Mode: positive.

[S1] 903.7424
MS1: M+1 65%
[903.7425, 100] <precursor>
[623.5021, 19] <C39H68NaO4+>
[621.4865, 22] <C39H66NaO4+>
[601.5201, 13]
[599.5048, 13]
[121.1016, 5] <C9H13+>
[109.1017, 4] <C8H13+>
[95.0861, 9] <C7H11+>
[81.0706, 8] <C6H9+>
[67.0550, 5] <C5H7+>
Annotation: Ion C57H100NaO6+, likely [M+Na]+ of C57H100O6; structure open. Class: Glycerolipids. Retention time: 1190 s. CE 27.5.

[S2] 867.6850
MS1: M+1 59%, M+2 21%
[799.6783, 67]
[594.5174, 63] <C39H71KO+•>
[593.5147, 44] <C37H69O5+>
[552.5067, 56]
[109.1017, 100] <C8H13+>
[96.9644, 53]
[95.0861, 87] <C7H11+>
[83.0863, 65] <C6H11+>
[81.0706, 57] <C6H9+>
[71.0863, 46] <C5H11+>
Annotation: Best ion formula, uncertain: C53H96KO6+. Retention time: 1192 s. CE 27.5.

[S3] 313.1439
[209.0811, 6] <C11H13O4+ loss of C8H8>
[191.0707, 5] <C11H11O3+ loss of C8H10O>
[149.0236, 29] <C8H5O3+ loss of C11H16O>
[109.1017, 4] <C8H13+>
[95.0861, 6] <C7H11+>
[91.0549, 100] <C7H7+>
[85.1020, 3]
[71.0863, 7] <C5H11+>
[59.0501, 4] <C3H7O+>
[57.0708, 9] <C4H9+>
Annotation: [M+H]+ of C19H20O4: Benzyl butyl phthalate, CCCCOC(=O)c1ccccc1C(=O)OCc1ccccc1, or an isomer much like it. Class: Benzene and substituted derivatives. Retention time: 1200 s. CE 27.5.
Possible structures for C19H20O4 [M+H]+ (probability): 0.90 Benzyl butyl phthalate, CCCCOC(=O)c1ccccc1C(=O)OCc1ccccc1 | 0.10 something else

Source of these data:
Organism: Homo sapiens
Mass spectrometer: Thermo Q Exactive Orbitrap
Material: adipose tissue
Extract: acetonitrile phase (polar lipids)
Clinical group: healthy
Run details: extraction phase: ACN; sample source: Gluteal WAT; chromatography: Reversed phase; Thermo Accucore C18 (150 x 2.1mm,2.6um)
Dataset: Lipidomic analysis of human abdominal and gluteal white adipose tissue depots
